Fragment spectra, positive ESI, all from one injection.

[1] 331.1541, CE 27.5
91.055 34 C7H7+
98.985 31
119.050 22 C8H7O+
129.070 15 C10H9+
137.060 85 C8H9O2+
149.060 16 C9H9O2+
151.076 100 C9H11O2+
157.065 15 C11H9O+
161.059 16 C10H9O2+
163.076 21 C10H11O2+
167.086 15 C13H11+
189.091 37 C12H13O2+
195.081 21 C14H11O+
221.096 15 C16H13O+
225.091 12 C15H13O2+
227.107 32 C15H15O2+
253.086 16 C16H13O3+ (C3H10O2 lost)
253.122 17 C17H17O2+ (C2H6O3 lost)
255.102 34 C16H15O3+ (C3H8O2 lost)
285.113 24 C17H17O4+ (C2H6O lost)
287.128 47 C17H19O4+ (C2H4O lost)
313.144 18 C19H21O4+ (H2O lost)
Identity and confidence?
Ion formula C19H23O5+; adduct and structure open. Estimated probability 1.00.

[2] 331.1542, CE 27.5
91.055 33 C7H7+
98.985 30
119.049 22 C8H7O+
129.070 15 C10H9+
137.060 87 C8H9O2+
149.060 17 C9H9O2+
151.076 100 C9H11O2+
157.065 15 C11H9O+
163.076 22 C10H11O2+
165.070 12 C13H9+
167.086 20 C13H11+
189.091 34 C12H13O2+
195.081 31 C14H11O+
221.096 11 C16H13O+
223.076 16
225.092 12 C15H13O2+
227.107 38 C15H15O2+
253.087 14 C16H13O3+ (C3H10O2 lost)
253.123 19 C17H17O2+ (C2H6O3 lost)
255.102 36 C16H15O3+ (C3H8O2 lost)
285.112 23 C17H17O4+ (C2H6O lost)
287.128 48 C17H19O4+ (C2H4O lost)
Identity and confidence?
Ion formula C19H23O5+; adduct and structure open. Estimated probability 1.00.

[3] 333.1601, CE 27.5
91.055 4
98.985 4
117.070 4 C9H9+
119.049 5 C8H7O+
137.060 3
143.073 3
144.081 100 C10H10N+
147.044 20
158.060 5
167.071 4
202.087 4 C12H12NO2+
255.113 4
316.133 4 C21H18NO2+ (NH3 lost)
333.160 30 C21H21N2O2+ (precursor)
What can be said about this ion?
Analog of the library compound (Cc1cccc(C)c1C(=O)N(C=O)CCc1c[nH]c2ccccc12); mass difference +12.0000, +C. Ion C21H21N2O2+, neutral C21H20N2O2. The scaffold is a hypothesis. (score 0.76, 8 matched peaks).

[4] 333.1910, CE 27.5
57.071 20 C4H9+
59.050 14 C3H7O+
61.029 14 C2H5O2+
69.034 33 C4H5O+
69.071 12 C5H9+
81.034 15 C5H5O+
85.029 100 C4H5O2+
85.065 16 C5H9O+
93.070 13 C7H9+
95.086 72 C7H11+
97.029 33 C5H5O2+
107.086 14 C8H11+
109.101 20 C8H13+
113.097 86 C7H13O+
127.039 15 C6H7O3+
127.112 50 C8H15O+
135.117 23 C10H15+
145.050 19 C6H9O4+
153.128 94 C10H17O+
155.143 13 C10H19O+
171.138 59 C10H19O2+
301.118 17
Best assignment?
Ion formula C16H29O7+; adduct and structure open. Estimated probability 1.00.

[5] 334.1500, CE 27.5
61.029 3
69.034 7 C4H5O+
85.029 27 C4H5O2+
91.055 15 C7H7+
97.029 8 C5H5O2+
119.050 10 C8H7O+
127.040 5 C6H7O3+
137.060 100 C8H9O2+
145.050 6 C6H9O4+
155.071 6 C8H11O3+
Which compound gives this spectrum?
Ion C14H24NO8+, likely [M+NH4]+ of C14H20O8; structure open. Estimated probability 0.99.
Chance of each structure for C14H20O8 [M+NH4]+: 2-Hydroxy-4-(2-hydroxyethyl)phenyl-beta-D-glucopyranoside, OCCc1ccc(OC2OC(CO)C(O)C(O)C2O)c(O)c1, p=0.20; Cimidahurinine, OCCc1ccc(O)c(OC2OC(CO)C(O)C(O)C2O)c1, p=0.09; other, p=0.71

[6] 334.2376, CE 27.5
55.055 14 C4H7+
67.055 30 C5H7+
69.071 18 C5H9+
72.045 16 C3H6NO+
79.055 21 C6H7+
81.071 33 C6H9+
91.055 33 C7H7+
93.070 27 C7H9+
94.066 16 C6H8N+
95.086 29 C7H11+
105.070 49 C8H9+
107.086 16 C8H11+
119.086 39 C9H11+
131.086 13 C10H11+
133.101 28 C10H13+
147.117 19 C11H15+
165.128 20 C11H17O+
177.128 13 C12H17O+
274.216 20 C18H28NO+ (C2H4O2 lost)
275.201 59 C18H27O2+ (C2H5NO lost)
292.227 80 C18H30NO2+ (C2H2O lost)
334.238 100 C20H32NO3+ (precursor)
What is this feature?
Ion formula C20H32NO3+; adduct and structure open. Estimated probability 1.00.

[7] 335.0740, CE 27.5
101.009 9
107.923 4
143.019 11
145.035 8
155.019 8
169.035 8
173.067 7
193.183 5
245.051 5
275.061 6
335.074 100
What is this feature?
Not annotated.

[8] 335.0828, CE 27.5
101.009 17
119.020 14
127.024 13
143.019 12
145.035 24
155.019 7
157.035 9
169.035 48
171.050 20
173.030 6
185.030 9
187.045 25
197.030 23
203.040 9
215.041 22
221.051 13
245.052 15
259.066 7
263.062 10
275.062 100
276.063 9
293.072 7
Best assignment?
No confident match or formula.

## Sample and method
Organism listed for the study: Nyssa sinensis
Instrument: Q Exactive
Study: Reference metabolome of Nyssa sinensis, several tissues, redundant spectra removed
